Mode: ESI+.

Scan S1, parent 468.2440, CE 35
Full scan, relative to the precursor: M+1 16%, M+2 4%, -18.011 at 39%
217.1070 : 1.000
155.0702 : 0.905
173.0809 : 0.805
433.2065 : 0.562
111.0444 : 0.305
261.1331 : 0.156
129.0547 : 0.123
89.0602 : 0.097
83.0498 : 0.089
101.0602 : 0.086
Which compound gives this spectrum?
Ion C20H38NO11+, likely [M+NH4]+ of C20H34O11; structure open. Retention 96 s.
Assigned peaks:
  83.0498: C5H7O+
  89.0602: C4H9O2+
  101.0602: C5H9O2+
  111.0444: C6H7O2+
  129.0547: C6H9O3+
  155.0702: C8H11O3+
  173.0809: C8H13O4+
  217.1070: C10H17O5+
  261.1331: C12H21O6+
Structure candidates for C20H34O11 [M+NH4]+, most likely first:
  O=C(O)CCCCC(=O)OCCOCCOCCOCCOC(=O)CCCCC(=O)O: 0.07
  O=C(CCCCC(=O)OCCOCCOC(=O)CCCCC(=O)OCCO)OCCO (in silico): 0.05
  something else: 0.88

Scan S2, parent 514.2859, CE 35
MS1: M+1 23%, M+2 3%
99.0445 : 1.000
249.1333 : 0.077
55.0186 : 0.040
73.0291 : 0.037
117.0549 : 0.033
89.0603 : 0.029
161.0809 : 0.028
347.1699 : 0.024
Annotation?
Ion C22H44NO12+, likely [M+NH4]+ of C22H40O12; structure open. Class: Carboxylic acids and derivatives. Retention 87 s.
Assigned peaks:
  55.0186: C3H3O+
  99.0445: C5H7O2+
  249.1333: C11H21O6+
Structure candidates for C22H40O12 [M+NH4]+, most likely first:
  C=CC(=O)OCCOCCOCCOCCOCCOCCOCCOCCOCCC(=O)O: 0.06
  O=C1CCOCCOCCOCCOCCOC(=O)CCOCCOCCOCCOCCO1 (in silico): 0.05
  something else: 0.89

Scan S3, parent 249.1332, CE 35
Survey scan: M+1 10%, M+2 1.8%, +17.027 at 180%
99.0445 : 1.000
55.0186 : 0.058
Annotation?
Ion C11H21O6+, likely [M+H]+ of C11H20O6; structure open. Retention 104 s.
Assigned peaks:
  55.0186: C3H3O+
  99.0445: C5H7O2+
Structure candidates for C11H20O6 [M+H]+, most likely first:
  2-[2-[2-(2-hydroxyethoxy)ethoxy]ethoxy]ethyl prop-2-enoate, C=CC(=O)OCCOCCOCCOCCO: 0.49
  C=CC(=O)OCCOC(C)C(CO)(CO)CO: 0.07
  something else: 0.44

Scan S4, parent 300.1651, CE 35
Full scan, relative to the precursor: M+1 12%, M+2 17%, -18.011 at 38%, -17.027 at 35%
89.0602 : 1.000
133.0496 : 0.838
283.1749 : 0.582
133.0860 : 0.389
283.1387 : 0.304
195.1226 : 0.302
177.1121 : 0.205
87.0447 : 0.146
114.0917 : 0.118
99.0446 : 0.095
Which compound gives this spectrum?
Ion C11H26NO8+, likely [M+NH4]+ of C11H22O8; structure open. Retention 136 s.
Assigned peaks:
  87.0447: C4H7O2+
  89.0602: C4H9O2+
  99.0446: C5H7O2+
  133.0496: C5H9O4+
  133.0860: C6H13O3+
  177.1121: C8H17O4+
  195.1226: C8H19O5+
  283.1387: C11H23O8+ (loss of NH3)
Structure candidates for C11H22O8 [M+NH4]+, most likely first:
  O=C(OCCOCCOCCOCCO)C(O)CO (in silico): 0.16
  O=C(O)OCCOCCOCCOCCOCCO: 0.06
  something else: 0.78

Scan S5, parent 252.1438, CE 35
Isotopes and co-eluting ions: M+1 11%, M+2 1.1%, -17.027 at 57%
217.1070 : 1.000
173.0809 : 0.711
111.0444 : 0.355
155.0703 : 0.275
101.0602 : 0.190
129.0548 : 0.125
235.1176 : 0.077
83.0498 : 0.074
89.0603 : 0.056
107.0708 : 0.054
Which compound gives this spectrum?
Ion formula C10H22NO6+; adduct and structure open. Retention 144 s.
Assigned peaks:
  83.0498: C5H7O+
  89.0603: C4H9O2+
  101.0602: C5H9O2+
  107.0708: C4H11O3+
  111.0444: C6H7O2+
  129.0548: C6H9O3+
  155.0703: C8H11O3+ (loss of C2H11NO3)
  173.0809: C8H13O4+ (loss of C2H9NO2)
  217.1070: C10H17O5+ (loss of H2O + NH3)
  235.1176: C10H19O6+ (loss of NH3)

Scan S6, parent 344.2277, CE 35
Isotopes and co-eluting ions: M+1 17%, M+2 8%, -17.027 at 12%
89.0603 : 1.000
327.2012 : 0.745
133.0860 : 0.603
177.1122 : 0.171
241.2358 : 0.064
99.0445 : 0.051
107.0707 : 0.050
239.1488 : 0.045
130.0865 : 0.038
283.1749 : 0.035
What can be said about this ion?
C14H30O8, seen as [M+NH4]+; assigned to heptaethylene glycol, OCCOCCOCCOCCOCCOCCOCCO. Class: Organooxygen compounds. Retention 117 s.
Assigned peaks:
  89.0603: C4H9O2+ (piece *CCOCCO)
  99.0445: C5H7O2+
  107.0707: C4H11O3+ (piece *OCCOCCO)
  133.0860: C6H13O3+ (piece *CCOCCOCCO)
  177.1122: C8H17O4+ (piece *CCOCCOCCOCCO)
  239.1488: C10H23O6+ (piece *OCCOCCOCCOCCOCCO)
Structure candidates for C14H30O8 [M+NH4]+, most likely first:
  heptaethylene glycol, OCCOCCOCCOCCOCCOCCOCCO: 0.95
  something else: 0.05

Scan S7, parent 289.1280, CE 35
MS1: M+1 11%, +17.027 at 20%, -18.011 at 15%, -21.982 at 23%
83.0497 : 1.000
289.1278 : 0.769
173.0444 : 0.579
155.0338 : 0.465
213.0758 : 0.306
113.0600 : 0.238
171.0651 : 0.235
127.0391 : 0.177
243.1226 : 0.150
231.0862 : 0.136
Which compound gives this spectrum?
Ion formula C13H21O7+; adduct and structure open. Retention 136 s.
Assigned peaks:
  83.0497: C5H7O+
  113.0600: C6H9O2+
  127.0391: C6H7O3+
  155.0338: C7H7O4+
  171.0651: C8H11O4+
  173.0444: C7H9O5+
  213.0758: C10H13O5+ (loss of C3H8O2)
  231.0862: C10H15O6+ (loss of C3H6O)
  243.1226: C12H19O5+ (loss of CH2O2)
  289.1278: C13H21O7+ (precursor)

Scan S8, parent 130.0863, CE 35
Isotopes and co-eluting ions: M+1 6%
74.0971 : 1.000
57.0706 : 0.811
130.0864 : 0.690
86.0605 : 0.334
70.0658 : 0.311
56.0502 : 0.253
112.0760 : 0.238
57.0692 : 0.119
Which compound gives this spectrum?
Ion formula C6H12NO2+; adduct and structure open. Retention 135 s.
Assigned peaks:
  56.0502: C3H6N+ (loss of C3H6O2)
  57.0692: C4H9+ (loss of C2H3NO2)
  57.0706: C4H9+ (loss of C2H3NO2)
  70.0658: C4H8N+ (loss of C2H4O2)
  74.0971: C4H12N+ (loss of C2O2)
  86.0605: C4H8NO+ (loss of C2H4O)
  112.0760: C6H10NO+ (loss of H2O)
  130.0864: C6H12NO2+ (precursor)

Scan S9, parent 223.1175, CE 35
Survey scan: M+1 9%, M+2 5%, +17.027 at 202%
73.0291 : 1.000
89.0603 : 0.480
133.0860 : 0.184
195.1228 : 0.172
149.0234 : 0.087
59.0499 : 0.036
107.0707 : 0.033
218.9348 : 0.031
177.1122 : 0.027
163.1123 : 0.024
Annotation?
Ion formula C9H19O6+; adduct and structure open. Retention 102 s.
Assigned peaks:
  73.0291: C3H5O2+
  89.0603: C4H9O2+
  133.0860: C6H13O3+ (loss of C3H6O3)
  195.1228: C8H19O5+ (loss of CO)

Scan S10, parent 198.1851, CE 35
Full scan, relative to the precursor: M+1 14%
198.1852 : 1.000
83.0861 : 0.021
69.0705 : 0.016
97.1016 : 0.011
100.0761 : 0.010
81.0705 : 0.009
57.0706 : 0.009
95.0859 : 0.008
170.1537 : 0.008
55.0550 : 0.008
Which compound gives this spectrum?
Ion formula C12H24NO+; adduct and structure open. Retention 110 s.
Assigned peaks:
  55.0550: C4H7+
  57.0706: C4H9+
  69.0705: C5H9+
  81.0705: C6H9+
  83.0861: C6H11+
  95.0859: C7H11+
  97.1016: C7H13+
  100.0761: C5H10NO+ (loss of C7H14)
  170.1537: C10H20NO+ (loss of C2H4)
  198.1852: C12H24NO+ (precursor)

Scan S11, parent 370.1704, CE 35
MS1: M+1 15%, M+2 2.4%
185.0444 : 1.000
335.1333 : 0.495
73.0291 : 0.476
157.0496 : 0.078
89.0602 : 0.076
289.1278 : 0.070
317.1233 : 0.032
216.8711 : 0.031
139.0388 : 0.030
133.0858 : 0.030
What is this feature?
Ion C14H28NO10+, likely [M+NH4]+ of C14H24O10; structure open. Retention 145 s.
Assigned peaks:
  73.0291: C3H5O2+
  89.0602: C4H9O2+
  157.0496: C7H9O4+
  185.0444: C8H9O5+

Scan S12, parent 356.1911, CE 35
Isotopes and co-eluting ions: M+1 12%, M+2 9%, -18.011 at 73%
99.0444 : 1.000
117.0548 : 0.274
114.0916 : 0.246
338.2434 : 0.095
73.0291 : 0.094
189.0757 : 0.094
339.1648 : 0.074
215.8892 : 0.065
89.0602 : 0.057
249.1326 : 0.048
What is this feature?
Ion formula C14H30NO9+; adduct and structure open. Class: Carboxylic acids and derivatives. Retention 137 s.
Assigned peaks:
  73.0291: C3H5O2+
  89.0602: C4H9O2+
  99.0444: C5H7O2+
  117.0548: C5H9O3+
  189.0757: C8H13O5+

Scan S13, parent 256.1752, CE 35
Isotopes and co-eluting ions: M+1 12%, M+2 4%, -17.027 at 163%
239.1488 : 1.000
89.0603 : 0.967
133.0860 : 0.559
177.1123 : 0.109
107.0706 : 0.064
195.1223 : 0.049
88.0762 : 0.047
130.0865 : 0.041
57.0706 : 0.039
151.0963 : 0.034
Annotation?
C10H22O6, seen as [M+NH4]+; assigned to pentaethylene glycol, OCCOCCOCCOCCOCCO. Retention 130 s.
Assigned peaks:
  89.0603: C4H9O2+ (piece *CCOCCO)
  107.0706: C4H11O3+ (piece *OCCOCCO)
  133.0860: C6H13O3+ (piece *CCOCCOCCO)
  177.1123: C8H17O4+ (piece *CCOCCOCCOCCO)
  195.1223: C8H19O5+ (piece *OCCOCCOCCOCCO)
  239.1488: C10H23O6+ (loss of NH3)
Structure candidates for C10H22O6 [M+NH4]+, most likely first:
  pentaethylene glycol, OCCOCCOCCOCCOCCO: 0.91
  something else: 0.09

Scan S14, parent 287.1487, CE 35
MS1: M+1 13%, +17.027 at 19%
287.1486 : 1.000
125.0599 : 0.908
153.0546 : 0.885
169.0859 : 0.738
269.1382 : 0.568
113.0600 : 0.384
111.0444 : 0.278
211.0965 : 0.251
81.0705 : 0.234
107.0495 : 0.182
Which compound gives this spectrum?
Ion formula C14H23O6+; adduct and structure open. May be an in-source fragment. Retention 103 s.
Assigned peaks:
  81.0705: C6H9+
  107.0495: C7H7O+
  111.0444: C6H7O2+
  113.0600: C6H9O2+
  125.0599: C7H9O2+
  153.0546: C8H9O3+
  169.0859: C9H13O3+
  211.0965: C11H15O4+ (loss of C3H8O2)
  269.1382: C14H21O5+ (loss of H2O)
  287.1486: C14H23O6+ (precursor)

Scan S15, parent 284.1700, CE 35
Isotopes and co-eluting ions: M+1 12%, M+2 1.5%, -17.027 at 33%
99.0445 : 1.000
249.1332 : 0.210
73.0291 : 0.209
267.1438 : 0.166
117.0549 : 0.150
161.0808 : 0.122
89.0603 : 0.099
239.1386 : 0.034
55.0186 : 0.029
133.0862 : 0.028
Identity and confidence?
Ion formula C11H26NO7+; adduct and structure open. Retention 145 s.
Assigned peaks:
  73.0291: C3H5O2+
  89.0603: C4H9O2+
  99.0445: C5H7O2+
  117.0549: C5H9O3+
  249.1332: C11H21O6+ (loss of H2O + NH3)
  267.1438: C11H23O7+ (loss of NH3)

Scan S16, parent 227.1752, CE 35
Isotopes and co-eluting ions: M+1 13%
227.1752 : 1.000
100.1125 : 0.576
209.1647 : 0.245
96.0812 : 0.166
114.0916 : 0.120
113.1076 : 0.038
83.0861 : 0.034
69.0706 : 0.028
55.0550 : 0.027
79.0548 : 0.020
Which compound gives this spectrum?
Ion formula C12H23N2O2+; adduct and structure open. Retention 142 s.
Assigned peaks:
  55.0550: C4H7+
  69.0706: C5H9+
  83.0861: C6H11+
  96.0812: C6H10N+
  100.1125: C6H14N+
  113.1076: C6H13N2+
  114.0916: C6H12NO+
  209.1647: C12H21N2O+ (loss of H2O)
  227.1752: C12H23N2O2+ (precursor)

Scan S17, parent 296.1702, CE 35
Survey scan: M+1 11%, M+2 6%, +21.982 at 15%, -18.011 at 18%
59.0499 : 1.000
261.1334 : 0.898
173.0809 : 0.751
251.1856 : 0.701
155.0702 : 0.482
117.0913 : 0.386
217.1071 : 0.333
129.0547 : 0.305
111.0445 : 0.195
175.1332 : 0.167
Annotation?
Ion C12H26NO7+, likely [M+NH4]+ of C12H22O7; structure open. Retention 100 s.
Assigned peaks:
  59.0499: C3H7O+
  111.0445: C6H7O2+
  117.0913: C6H13O2+
  129.0547: C6H9O3+
  155.0702: C8H11O3+
  175.1332: C9H19O3+
  217.1071: C10H17O5+ (loss of C2H9NO2)
  261.1334: C12H21O6+ (loss of H2O + NH3)
Structure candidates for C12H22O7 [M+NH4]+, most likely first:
  O=C(CCCCC(=O)OCCOCCO)OCCO: 0.21
  6-[2-[2-(2-hydroxyethoxy)ethoxy]ethoxy]-6-oxohexanoic acid, O=C(O)CCCCC(=O)OCCOCCOCCO: 0.14
  something else: 0.65

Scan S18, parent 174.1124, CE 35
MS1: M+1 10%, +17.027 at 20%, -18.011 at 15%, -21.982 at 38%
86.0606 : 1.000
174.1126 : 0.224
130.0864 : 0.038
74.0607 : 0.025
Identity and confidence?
Ion C8H16NO3+, likely [M+H]+ of C8H15NO3; structure open. Retention 131 s.
Assigned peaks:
  86.0606: C4H8NO+ (loss of C4H8O2)
  174.1126: C8H16NO3+ (precursor)
Structure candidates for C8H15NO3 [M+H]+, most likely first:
  N-acetyl-l-leucine, CC(=O)NC(CC(C)C)C(=O)O: 0.14
  something else: 0.86

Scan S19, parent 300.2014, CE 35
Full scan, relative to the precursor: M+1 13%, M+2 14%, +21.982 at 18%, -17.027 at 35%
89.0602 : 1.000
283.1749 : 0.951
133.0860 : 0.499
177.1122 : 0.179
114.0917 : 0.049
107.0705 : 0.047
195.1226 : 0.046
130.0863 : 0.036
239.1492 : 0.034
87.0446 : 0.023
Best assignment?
C12H26O7, seen as [M+NH4]+; assigned to Hexaethylene glycol, OCCOCCOCCOCCOCCOCCO. Class: Organooxygen compounds. Retention 122 s.
Assigned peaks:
  89.0602: C4H9O2+ (piece *CCOCCO)
  107.0705: C4H11O3+ (piece *OCCOCCO)
  133.0860: C6H13O3+ (piece *CCOCCOCCO)
  195.1226: C8H19O5+ (piece *OCCOCCOCCOCCO)
Structure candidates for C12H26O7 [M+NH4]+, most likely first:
  Hexaethylene glycol, OCCOCCOCCOCCOCCOCCO: 0.94
  something else: 0.06

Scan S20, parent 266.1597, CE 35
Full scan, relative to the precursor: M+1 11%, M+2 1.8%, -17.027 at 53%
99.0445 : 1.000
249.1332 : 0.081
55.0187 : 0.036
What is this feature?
Ion formula C11H24NO6+; adduct and structure open. Retention 102 s.
Assigned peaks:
  99.0445: C5H7O2+
  249.1332: C11H21O6+ (loss of NH3)

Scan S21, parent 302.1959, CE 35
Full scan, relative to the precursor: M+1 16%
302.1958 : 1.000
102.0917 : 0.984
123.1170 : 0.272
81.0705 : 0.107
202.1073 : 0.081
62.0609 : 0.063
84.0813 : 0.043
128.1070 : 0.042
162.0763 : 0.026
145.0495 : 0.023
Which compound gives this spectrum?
Ion formula C15H28NO5+; adduct and structure open. Retention 134 s.
Assigned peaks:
  62.0609: C2H8NO+
  81.0705: C6H9+
  84.0813: C5H10N+
  102.0917: C5H12NO+
  123.1170: C9H15+
  128.1070: C7H14NO+
  202.1073: C9H16NO4+
  302.1958: C15H28NO5+ (precursor)

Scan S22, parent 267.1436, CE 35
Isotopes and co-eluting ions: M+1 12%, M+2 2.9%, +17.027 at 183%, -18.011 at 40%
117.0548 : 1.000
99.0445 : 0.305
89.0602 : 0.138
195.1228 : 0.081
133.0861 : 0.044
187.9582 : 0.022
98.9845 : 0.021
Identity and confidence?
Ion C11H23O7+, likely [M+H]+ of C11H22O7; structure open. Class: Carboxylic acids and derivatives. Retention 124 s.
Assigned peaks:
  89.0602: C4H9O2+
  99.0445: C5H7O2+
  117.0548: C5H9O3+
  133.0861: C6H13O3+
  195.1228: C8H19O5+ (loss of C3H4O2)
Structure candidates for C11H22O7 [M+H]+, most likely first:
  O=C(CCO)OCCOCCOCCOCCO (in silico): 0.15
  O=C(O)CCOCCOCCOCCOCCO (in silico): 0.05
  something else: 0.80

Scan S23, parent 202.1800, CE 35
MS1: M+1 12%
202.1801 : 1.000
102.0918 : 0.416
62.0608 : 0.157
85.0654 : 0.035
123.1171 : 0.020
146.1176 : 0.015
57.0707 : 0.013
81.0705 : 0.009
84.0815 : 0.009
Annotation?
Level 2: 4-Hydroxy-1-(2-hydroxyethyl)-2,2,6,6-tetramethylpiperidine | C11H23NO2 | [M+H]+ | C1(O)CC(C)(C)N(CCO)C(C)(C)C1 A positional isomer or stereoisomer could give the same spectrum. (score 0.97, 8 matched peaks). Retention 141 s.
Assigned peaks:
  62.0608: C2H8NO+
  81.0705: C6H9+
  84.0815: C5H10N+ tetrahydropyridinium (piperidine type)
  85.0654: C5H9O+
  102.0918: C5H12NO+
  123.1171: C9H15+ (loss of C2H9NO2)
  146.1176: C7H16NO2+ (loss of C4H8)
  202.1801: C11H24NO2+ (precursor)

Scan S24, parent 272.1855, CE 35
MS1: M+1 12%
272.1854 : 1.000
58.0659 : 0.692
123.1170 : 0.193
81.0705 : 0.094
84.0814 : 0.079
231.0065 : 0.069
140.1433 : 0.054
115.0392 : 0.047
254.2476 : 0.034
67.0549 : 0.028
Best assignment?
Ion C14H26NO4+, likely [M+H]+ of C14H25NO4; structure open. Retention 125 s.
Assigned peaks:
  58.0659: C3H8N+
  67.0549: C5H7+
  81.0705: C6H9+
  84.0814: C5H10N+
  115.0392: C5H7O3+
  123.1170: C9H15+
  140.1433: C9H18N+
  272.1854: C14H26NO4+ (precursor)
Structure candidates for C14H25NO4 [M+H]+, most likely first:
  COC(=O)CCC(=O)OC1CC(C)(C)NC(C)(C)C1: 0.25
  CC1(C)CC(OC(=O)CCCC(=O)O)CC(C)(C)N1: 0.23
  CC(CC(=O)OC1CC(C)(C)NC(C)(C)C1)C(=O)O: 0.04
  something else: 0.48

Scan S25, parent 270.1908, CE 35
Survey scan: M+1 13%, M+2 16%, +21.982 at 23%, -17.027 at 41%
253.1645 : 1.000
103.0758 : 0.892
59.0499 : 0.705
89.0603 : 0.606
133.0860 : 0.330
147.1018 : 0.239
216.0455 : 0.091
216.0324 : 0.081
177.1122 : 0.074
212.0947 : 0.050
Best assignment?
C11H24O6, seen as [M+NH4]+; assigned to 2,5,8,11,14-Pentaoxahexadecan-16-ol, COCCOCCOCCOCCOCCO. Retention 100 s.
Assigned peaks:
  59.0499: C3H7O+
  89.0603: C4H9O2+
  103.0758: C5H11O2+ (piece *CCOCCOC)
  133.0860: C6H13O3+
  147.1018: C7H15O3+ (piece *CCOCCOCCOC)
  177.1122: C8H17O4+ (loss of C3H11NO2)
  253.1645: C11H25O6+ (loss of NH3)
Structure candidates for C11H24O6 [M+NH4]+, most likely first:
  2,5,8,11,14-Pentaoxahexadecan-16-ol, COCCOCCOCCOCCOCCO: 0.92
  something else: 0.08

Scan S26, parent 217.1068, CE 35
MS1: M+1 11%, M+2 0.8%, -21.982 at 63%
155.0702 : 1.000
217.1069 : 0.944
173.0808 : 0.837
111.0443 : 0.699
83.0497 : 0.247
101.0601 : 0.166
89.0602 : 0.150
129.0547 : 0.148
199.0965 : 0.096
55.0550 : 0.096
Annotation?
Ion formula C10H17O5+; adduct and structure open. Retention 144 s.
Assigned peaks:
  55.0550: C4H7+
  83.0497: C5H7O+
  89.0602: C4H9O2+
  101.0601: C5H9O2+
  111.0443: C6H7O2+
  129.0547: C6H9O3+ (loss of C4H8O2)
  155.0702: C8H11O3+ (loss of C2H6O2)
  173.0808: C8H13O4+ (loss of C2H4O)
  199.0965: C10H15O4+ (loss of H2O)
  217.1069: C10H17O5+ (precursor)

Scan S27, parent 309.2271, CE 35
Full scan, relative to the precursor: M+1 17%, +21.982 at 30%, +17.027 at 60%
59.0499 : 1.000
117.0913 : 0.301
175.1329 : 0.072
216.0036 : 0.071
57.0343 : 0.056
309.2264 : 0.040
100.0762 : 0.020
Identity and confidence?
Ion C15H33O6+, likely [M+H]+ of C15H32O6; structure open. Class: Organooxygen compounds. Retention 83 s.
Assigned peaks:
  57.0343: C3H5O+
  59.0499: C3H7O+
  117.0913: C6H13O2+
  175.1329: C9H19O3+
  309.2264: C15H33O6+ (precursor)
Structure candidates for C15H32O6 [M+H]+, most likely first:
  PPG (5), CC(O)COC(C)COC(C)COC(C)COC(C)CO: 0.28
  CC(O)COCC(C)OC(C)COCC(C)OC(C)CO: 0.08
  CC(O)COC(C)COCC(C)OCC(C)OCC(C)O: 0.04
  OCCCOCCCOCCCOCCCOCCCO: 0.03
  something else: 0.57

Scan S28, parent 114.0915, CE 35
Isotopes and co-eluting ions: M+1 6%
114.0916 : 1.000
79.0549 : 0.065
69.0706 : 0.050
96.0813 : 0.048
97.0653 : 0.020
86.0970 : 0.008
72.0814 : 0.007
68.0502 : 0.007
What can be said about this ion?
Ion formula C6H12NO+; adduct and structure open. Retention 135 s.
Assigned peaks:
  68.0502: C4H6N+ (loss of C2H6O)
  69.0706: C5H9+ (loss of CH3NO)
  72.0814: C4H10N+ (loss of C2H2O)
  79.0549: C6H7+ (loss of H2O + NH3)
  86.0970: C5H12N+ (loss of CO)
  96.0813: C6H10N+ (loss of H2O)
  97.0653: C6H9O+ (loss of NH3)
  114.0916: C6H12NO+ (precursor)

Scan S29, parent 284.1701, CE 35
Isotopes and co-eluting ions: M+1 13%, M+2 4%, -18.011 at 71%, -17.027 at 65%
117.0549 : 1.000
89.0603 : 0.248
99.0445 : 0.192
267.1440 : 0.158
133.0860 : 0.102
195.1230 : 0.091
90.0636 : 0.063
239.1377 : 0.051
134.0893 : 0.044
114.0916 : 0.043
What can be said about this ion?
Ion formula C11H26NO7+; adduct and structure open. Retention 119 s.
Assigned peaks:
  89.0603: C4H9O2+
  99.0445: C5H7O2+
  117.0549: C5H9O3+
  133.0860: C6H13O3+
  195.1230: C8H19O5+ (loss of C3H7NO2)
  267.1440: C11H23O7+ (loss of NH3)

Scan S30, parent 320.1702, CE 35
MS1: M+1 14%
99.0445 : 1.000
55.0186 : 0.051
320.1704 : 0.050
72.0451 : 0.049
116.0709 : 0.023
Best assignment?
Ion formula C14H26NO7+; adduct and structure open. Retention 102 s.
Assigned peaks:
  55.0186: C3H3O+
  99.0445: C5H7O2+
  320.1704: C14H26NO7+ (precursor)

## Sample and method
Instrument: Q Exactive
Study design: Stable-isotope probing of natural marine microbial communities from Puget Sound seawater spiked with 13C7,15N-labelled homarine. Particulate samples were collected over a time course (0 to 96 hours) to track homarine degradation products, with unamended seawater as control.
This injection: dose: 90 nM; method: HILIC positive mode DDA; material: marine particulate matter on filter; setting: Puget Sound seawater, 8 m depth, summer; treatment: 13C7,15N-labelled homarine; latitude and longitude as deposited: 48.15 N, 123.01 W; time: 6 hours
Title: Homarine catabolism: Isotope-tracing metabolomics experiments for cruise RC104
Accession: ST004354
